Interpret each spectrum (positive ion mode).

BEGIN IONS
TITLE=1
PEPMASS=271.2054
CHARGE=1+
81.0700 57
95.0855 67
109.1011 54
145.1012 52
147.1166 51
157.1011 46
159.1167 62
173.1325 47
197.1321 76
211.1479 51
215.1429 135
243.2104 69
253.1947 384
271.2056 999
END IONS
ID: Ion formula C19H27O+; adduct and structure open. It comes off at 356 s.
Fragment ions: m/z 271.2056 C19H27O+ (precursor); m/z 253.1947 C19H25+ loss of H2O; m/z 243.2104 C18H27+ loss of CO; m/z 215.1429 C15H19O+ loss of C4H8; m/z 211.1479 C16H19+ loss of C3H8O; m/z 197.1321 C15H17+ loss of C4H10O; m/z 173.1325 C13H17+ loss of C6H10O; m/z 159.1167 C12H15+; m/z 157.1011 C12H13+; m/z 147.1166 C11H15+; m/z 145.1012 C11H13+; m/z 109.1011 C8H13+; m/z 95.0855 C7H11+; m/z 81.0700 C6H9+

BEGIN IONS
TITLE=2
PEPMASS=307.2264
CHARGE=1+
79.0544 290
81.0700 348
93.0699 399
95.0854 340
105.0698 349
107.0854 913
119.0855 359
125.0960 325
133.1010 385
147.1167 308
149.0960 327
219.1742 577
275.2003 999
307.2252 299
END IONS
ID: Ion formula C19H31O3+; adduct and structure open. It comes off at 357 s.
Fragment ions: m/z 307.2252 C19H31O3+ (precursor); m/z 275.2003 C18H27O2+ loss of CH4O; m/z 219.1742 C15H23O+ loss of C4H8O2; m/z 149.0960 C10H13O+; m/z 147.1167 C11H15+; m/z 125.0960 C8H13O+; m/z 119.0855 C9H11+; m/z 107.0854 C8H11+; m/z 105.0698 C8H9+; m/z 95.0854 C7H11+; m/z 93.0699 C7H9+; m/z 81.0700 C6H9+; m/z 79.0544 C6H7+

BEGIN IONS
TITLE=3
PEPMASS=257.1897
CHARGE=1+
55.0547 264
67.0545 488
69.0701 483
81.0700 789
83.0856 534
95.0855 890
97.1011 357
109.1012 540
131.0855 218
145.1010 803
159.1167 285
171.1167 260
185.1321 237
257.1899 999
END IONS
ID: Ion formula C18H25O+; adduct and structure open. It comes off at 358 s.
Fragment ions: m/z 257.1899 C18H25O+ (precursor); m/z 185.1321 C14H17+ loss of C4H8O; m/z 171.1167 C13H15+ loss of C5H10O; m/z 159.1167 C12H15+ loss of C6H10O; m/z 145.1010 C11H13+; m/z 131.0855 C10H11+; m/z 109.1012 C8H13+; m/z 97.1011 C7H13+; m/z 95.0855 C7H11+; m/z 83.0856 C6H11+; m/z 81.0700 C6H9+; m/z 69.0701 C5H9+; m/z 67.0545 C5H7+; m/z 55.0547 C4H7+

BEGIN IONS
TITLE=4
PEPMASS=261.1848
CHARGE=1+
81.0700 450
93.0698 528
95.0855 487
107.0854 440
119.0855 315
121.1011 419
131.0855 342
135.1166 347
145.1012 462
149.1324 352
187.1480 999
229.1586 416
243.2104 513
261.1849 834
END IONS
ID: Ion formula C17H25O2+; adduct and structure open. It comes off at 360 s.
Fragment ions: m/z 261.1849 C17H25O2+ (precursor); m/z 229.1586 C16H21O+ loss of CH4O; m/z 187.1480 C14H19+ loss of C3H6O2; m/z 149.1324 C11H17+; m/z 145.1012 C11H13+; m/z 135.1166 C10H15+; m/z 131.0855 C10H11+; m/z 119.0855 C9H11+; m/z 107.0854 C8H11+; m/z 95.0855 C7H11+; m/z 93.0698 C7H9+; m/z 81.0700 C6H9+

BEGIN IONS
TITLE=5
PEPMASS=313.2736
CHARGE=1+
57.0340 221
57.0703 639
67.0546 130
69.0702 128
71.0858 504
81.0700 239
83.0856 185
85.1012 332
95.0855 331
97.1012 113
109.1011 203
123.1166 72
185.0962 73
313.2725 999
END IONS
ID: Ion formula C19H37O3+; adduct and structure open. It comes off at 362 s.
Fragment ions: m/z 313.2725 C19H37O3+ (precursor); m/z 123.1166 C9H15+; m/z 109.1011 C8H13+; m/z 97.1012 C7H13+; m/z 95.0855 C7H11+; m/z 85.1012 C6H13+; m/z 83.0856 C6H11+; m/z 81.0700 C6H9+; m/z 71.0858 C5H11+; m/z 69.0702 C5H9+; m/z 67.0546 C5H7+; m/z 57.0703 C4H9+; m/z 57.0340 C3H5O+

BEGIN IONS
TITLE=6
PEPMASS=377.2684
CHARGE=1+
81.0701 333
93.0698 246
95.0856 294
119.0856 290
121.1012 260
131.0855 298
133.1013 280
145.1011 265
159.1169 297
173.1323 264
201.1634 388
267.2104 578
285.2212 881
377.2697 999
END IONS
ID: Ion formula C23H37O4+; adduct and structure open. It comes off at 362 s.
Fragment ions: m/z 377.2697 C23H37O4+ (precursor); m/z 285.2212 C20H29O+ loss of C3H8O3; m/z 267.2104 C20H27+; m/z 201.1634 C15H21+; m/z 173.1323 C13H17+; m/z 159.1169 C12H15+; m/z 145.1011 C11H13+; m/z 131.0855 C10H11+; m/z 119.0856 C9H11+; m/z 95.0856 C7H11+; m/z 93.0698 C7H9+; m/z 81.0701 C6H9+

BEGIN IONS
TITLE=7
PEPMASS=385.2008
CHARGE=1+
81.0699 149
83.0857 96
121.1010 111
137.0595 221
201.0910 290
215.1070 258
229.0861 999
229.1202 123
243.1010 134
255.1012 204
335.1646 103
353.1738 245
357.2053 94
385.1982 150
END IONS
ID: Ion formula probably C23H29O5+. It comes off at 363 s.
Fragment ions: m/z 385.1982 C23H29O5+ (precursor); m/z 357.2053 C22H29O4+ loss of CO; m/z 353.1738 C22H25O4+ loss of CH4O; m/z 335.1646 C22H23O3+ loss of CH6O2; m/z 255.1012 C16H15O3+; m/z 243.1010 C15H15O3+; m/z 229.0861 C14H13O3+; m/z 215.1070 C14H15O2+; m/z 201.0910 C13H13O2+; m/z 137.0595 C8H9O2+; m/z 83.0857 C6H11+; m/z 81.0699 C6H9+

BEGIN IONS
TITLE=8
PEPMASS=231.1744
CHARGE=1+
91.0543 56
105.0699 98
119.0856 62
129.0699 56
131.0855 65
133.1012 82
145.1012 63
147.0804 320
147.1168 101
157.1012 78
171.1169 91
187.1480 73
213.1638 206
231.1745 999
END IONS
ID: Ion formula C16H23O+; adduct and structure open. It comes off at 364 s.
Fragment ions: m/z 231.1745 C16H23O+ (precursor); m/z 213.1638 C16H21+ loss of H2O; m/z 187.1480 C14H19+ loss of C2H4O; m/z 171.1169 C13H15+ loss of C3H8O; m/z 157.1012 C12H13+ loss of C4H10O; m/z 147.1168 C11H15+ loss of C5H8O; m/z 147.0804 C10H11O+ loss of C6H12; m/z 145.1012 C11H13+ loss of C5H10O; m/z 131.0855 C10H11+; m/z 129.0699 C10H9+; m/z 119.0856 C9H11+; m/z 105.0699 C8H9+; m/z 91.0543 C7H7+

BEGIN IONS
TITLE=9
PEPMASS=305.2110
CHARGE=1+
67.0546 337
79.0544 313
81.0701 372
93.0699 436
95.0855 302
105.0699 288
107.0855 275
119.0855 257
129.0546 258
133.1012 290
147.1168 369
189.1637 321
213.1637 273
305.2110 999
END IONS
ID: Ion formula C19H29O3+; adduct and structure open. It comes off at 365 s.
Fragment ions: m/z 305.2110 C19H29O3+ (precursor); m/z 213.1637 C16H21+ loss of C3H8O3; m/z 189.1637 C14H21+; m/z 147.1168 C11H15+; m/z 129.0546 C6H9O3+; m/z 119.0855 C9H11+; m/z 107.0855 C8H11+; m/z 105.0699 C8H9+; m/z 95.0855 C7H11+; m/z 93.0699 C7H9+; m/z 81.0701 C6H9+; m/z 79.0544 C6H7+; m/z 67.0546 C5H7+

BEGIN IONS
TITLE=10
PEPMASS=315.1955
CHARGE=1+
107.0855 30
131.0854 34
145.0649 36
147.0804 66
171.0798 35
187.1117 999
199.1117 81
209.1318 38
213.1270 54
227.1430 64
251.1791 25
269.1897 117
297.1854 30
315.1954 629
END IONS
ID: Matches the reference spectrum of 1,4a-dimethyl-9-oxo-7-propan-2-yl-3,4,10,10a-tetrahydro-2H-phenanthrene-1-carboxylic acid. Formula C20H26O3, ion [M+H]+, structure CC(C)c1ccc2c(c1)C(=O)CC1C(C)(C(=O)O)CCCC21C. It comes off at 365 s.
Fragment ions: m/z 315.1954 C20H27O3+ (precursor); m/z 269.1897 C19H25O+ loss of CH2O2; m/z 251.1791 C19H23+ loss of CH2O2 + H2O; m/z 227.1430 C16H19O+ loss of C4H8O2; m/z 213.1270 C15H17O+; m/z 209.1318 C16H17+; m/z 199.1117 C14H15O+; m/z 187.1117 C13H15O+; m/z 171.0798 C12H11O+; m/z 147.0804 C10H11O+; m/z 145.0649 C10H9O+; m/z 131.0854 C10H11+

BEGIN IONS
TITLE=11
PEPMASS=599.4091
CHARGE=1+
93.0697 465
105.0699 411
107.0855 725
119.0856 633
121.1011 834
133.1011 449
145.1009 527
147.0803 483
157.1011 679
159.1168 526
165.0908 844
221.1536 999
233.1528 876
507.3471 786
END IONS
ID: Ion formula C40H55O4+; adduct and structure open. Likely class: Prenol lipids. It comes off at 373 s.
Fragment ions: m/z 507.3471 C33H47O4+ loss of C7H8; m/z 233.1528 C15H21O2+; m/z 221.1536 C14H21O2+; m/z 165.0908 C10H13O2+; m/z 159.1168 C12H15+; m/z 157.1011 C12H13+; m/z 147.0803 C10H11O+; m/z 145.1009 C11H13+; m/z 119.0856 C9H11+; m/z 107.0855 C8H11+; m/z 105.0699 C8H9+; m/z 93.0697 C7H9+

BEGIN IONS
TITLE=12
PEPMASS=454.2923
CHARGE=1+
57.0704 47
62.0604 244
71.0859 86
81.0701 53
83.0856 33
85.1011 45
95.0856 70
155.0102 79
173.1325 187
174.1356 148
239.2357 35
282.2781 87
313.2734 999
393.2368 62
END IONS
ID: Fragments are those of a lysophosphatidylethanolamine. Mass fits LPE 16:0, C21H44NO7P, as [M+H]+. It comes off at 374 s.
Fragment ions: m/z 313.2734 C19H37O3+; m/z 282.2781 C18H36NO+; m/z 173.1325 C13H17+; m/z 155.0102 C3H8O5P+; m/z 95.0856 C7H11+; m/z 85.1011 C6H13+; m/z 81.0701 C6H9+; m/z 71.0859 C5H11+; m/z 62.0604 C2H8NO+; m/z 57.0704 C4H9+

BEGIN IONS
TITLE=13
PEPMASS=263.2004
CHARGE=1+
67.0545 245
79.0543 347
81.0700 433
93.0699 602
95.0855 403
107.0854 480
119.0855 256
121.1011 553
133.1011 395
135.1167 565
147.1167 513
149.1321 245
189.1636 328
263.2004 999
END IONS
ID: Ion formula C17H27O2+; adduct and structure open. It comes off at 375 s.
Fragment ions: m/z 263.2004 C17H27O2+ (precursor); m/z 189.1636 C14H21+ loss of C3H6O2; m/z 149.1321 C11H17+; m/z 147.1167 C11H15+; m/z 135.1167 C10H15+; m/z 119.0855 C9H11+; m/z 107.0854 C8H11+; m/z 95.0855 C7H11+; m/z 93.0699 C7H9+; m/z 81.0700 C6H9+; m/z 79.0543 C6H7+; m/z 67.0545 C5H7+

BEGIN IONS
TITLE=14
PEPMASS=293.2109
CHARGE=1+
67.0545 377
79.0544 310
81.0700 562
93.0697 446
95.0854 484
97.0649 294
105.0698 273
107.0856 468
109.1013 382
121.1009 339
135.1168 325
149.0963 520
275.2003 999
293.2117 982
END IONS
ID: Ion formula C18H29O3+; adduct and structure open. It comes off at 377 s.
Fragment ions: m/z 293.2117 C18H29O3+ (precursor); m/z 275.2003 C18H27O2+ loss of H2O; m/z 149.0963 C10H13O+; m/z 135.1168 C10H15+; m/z 109.1013 C8H13+; m/z 107.0856 C8H11+; m/z 105.0698 C8H9+; m/z 97.0649 C6H9O+; m/z 95.0854 C7H11+; m/z 93.0697 C7H9+; m/z 81.0700 C6H9+; m/z 79.0544 C6H7+; m/z 67.0545 C5H7+

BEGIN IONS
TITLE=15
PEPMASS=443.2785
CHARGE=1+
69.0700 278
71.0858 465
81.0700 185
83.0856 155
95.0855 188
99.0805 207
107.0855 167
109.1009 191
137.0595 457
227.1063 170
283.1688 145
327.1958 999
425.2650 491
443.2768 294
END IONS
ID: Ion formula C27H39O5+; adduct and structure open. It comes off at 377 s.
Fragment ions: m/z 443.2768 C27H39O5+ (precursor); m/z 327.1958 C21H27O3+; m/z 283.1688 C19H23O2+; m/z 227.1063 C15H15O2+; m/z 137.0595 C8H9O2+; m/z 109.1009 C8H13+; m/z 107.0855 C8H11+; m/z 99.0805 C6H11O+; m/z 95.0855 C7H11+; m/z 83.0856 C6H11+; m/z 81.0700 C6H9+; m/z 71.0858 C5H11+; m/z 69.0700 C5H9+

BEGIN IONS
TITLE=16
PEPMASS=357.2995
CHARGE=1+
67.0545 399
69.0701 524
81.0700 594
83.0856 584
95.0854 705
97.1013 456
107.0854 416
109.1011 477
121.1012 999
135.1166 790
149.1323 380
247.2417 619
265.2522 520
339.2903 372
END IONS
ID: [M+H]+ of MG 18:1, C21H40O4. It comes off at 379 s.
Fragment ions: m/z 265.2522 C18H33O+ loss of C3H8O3; m/z 247.2417 C18H31+; m/z 149.1323 C11H17+; m/z 135.1166 C10H15+; m/z 109.1011 C8H13+; m/z 107.0854 C8H11+; m/z 97.1013 C7H13+; m/z 95.0854 C7H11+; m/z 83.0856 C6H11+; m/z 81.0700 C6H9+; m/z 69.0701 C5H9+; m/z 67.0545 C5H7+

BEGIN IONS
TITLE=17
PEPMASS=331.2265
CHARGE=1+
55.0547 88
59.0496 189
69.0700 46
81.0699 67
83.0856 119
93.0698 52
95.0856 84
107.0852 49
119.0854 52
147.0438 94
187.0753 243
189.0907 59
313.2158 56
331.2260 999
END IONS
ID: Ion formula C21H31O3+; adduct and structure open. It comes off at 380 s.
Fragment ions: m/z 331.2260 C21H31O3+ (precursor); m/z 313.2158 C21H29O2+ loss of H2O; m/z 189.0907 C12H13O2+; m/z 187.0753 C12H11O2+; m/z 147.0438 C9H7O2+; m/z 119.0854 C9H11+; m/z 107.0852 C8H11+; m/z 95.0856 C7H11+; m/z 93.0698 C7H9+; m/z 83.0856 C6H11+; m/z 81.0699 C6H9+; m/z 69.0700 C5H9+; m/z 59.0496 C3H7O+; m/z 55.0547 C4H7+

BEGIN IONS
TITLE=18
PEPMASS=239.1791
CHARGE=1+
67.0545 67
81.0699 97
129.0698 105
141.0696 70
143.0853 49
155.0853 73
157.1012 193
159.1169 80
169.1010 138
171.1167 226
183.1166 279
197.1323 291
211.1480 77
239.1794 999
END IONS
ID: Ion formula C18H23+; adduct and structure open. It comes off at 381 s.
Fragment ions: m/z 239.1794 C18H23+ (precursor); m/z 211.1480 C16H19+ loss of C2H4; m/z 197.1323 C15H17+ loss of C3H6; m/z 183.1166 C14H15+ loss of C4H8; m/z 171.1167 C13H15+ loss of C5H8; m/z 169.1010 C13H13+ loss of C5H10; m/z 159.1169 C12H15+ loss of C6H8; m/z 157.1012 C12H13+ loss of C6H10; m/z 155.0853 C12H11+ loss of C6H12; m/z 143.0853 C11H11+ loss of C7H12; m/z 141.0696 C11H9+ loss of C7H14; m/z 129.0698 C10H9+; m/z 81.0699 C6H9+; m/z 67.0545 C5H7+

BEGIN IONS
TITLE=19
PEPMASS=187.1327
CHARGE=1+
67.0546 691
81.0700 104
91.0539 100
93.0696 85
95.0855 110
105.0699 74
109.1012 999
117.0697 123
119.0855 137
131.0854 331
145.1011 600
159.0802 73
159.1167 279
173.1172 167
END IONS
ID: Likely formula C10H18O3 ([M+H]+, ion C10H19O3+). It comes off at 383 s.
Possible structures for C10H18O3 [M+H]+ (probability): Methyl 9-oxononanoate, COC(=O)CCCCCCCC=O, p=0.21; something else, p=0.79
Fragment ions: m/z 173.1172 C9H17O3+ loss of CH2; m/z 119.0855 C9H11+ loss of CH8O3; m/z 117.0697 C9H9+ loss of CH10O3; m/z 109.1012 C8H13+ loss of C2H6O3; m/z 105.0699 C8H9+ loss of C2H10O3; m/z 95.0855 C7H11+ loss of C3H8O3; m/z 93.0696 C7H9+ loss of C3H10O3; m/z 91.0539 C7H7+ loss of C3H12O3; m/z 81.0700 C6H9+; m/z 67.0546 C5H7+

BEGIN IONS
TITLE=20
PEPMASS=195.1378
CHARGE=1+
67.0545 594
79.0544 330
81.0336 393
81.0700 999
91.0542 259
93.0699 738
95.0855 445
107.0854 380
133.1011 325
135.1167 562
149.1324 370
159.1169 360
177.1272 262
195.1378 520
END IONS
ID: Ion formula C12H19O2+; adduct and structure open. It comes off at 384 s.
Fragment ions: m/z 195.1378 C12H19O2+ (precursor); m/z 177.1272 C12H17O+ loss of H2O; m/z 159.1169 C12H15+ loss of 2 H2O; m/z 149.1324 C11H17+ loss of CH2O2; m/z 135.1167 C10H15+ loss of C2H4O2; m/z 107.0854 C8H11+ loss of C4H8O2; m/z 95.0855 C7H11+; m/z 93.0699 C7H9+; m/z 91.0542 C7H7+; m/z 81.0700 C6H9+; m/z 81.0336 C5H5O+; m/z 79.0544 C6H7+; m/z 67.0545 C5H7+

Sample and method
Source given for the study: environmental samples
MS platform: Q Exactive
Study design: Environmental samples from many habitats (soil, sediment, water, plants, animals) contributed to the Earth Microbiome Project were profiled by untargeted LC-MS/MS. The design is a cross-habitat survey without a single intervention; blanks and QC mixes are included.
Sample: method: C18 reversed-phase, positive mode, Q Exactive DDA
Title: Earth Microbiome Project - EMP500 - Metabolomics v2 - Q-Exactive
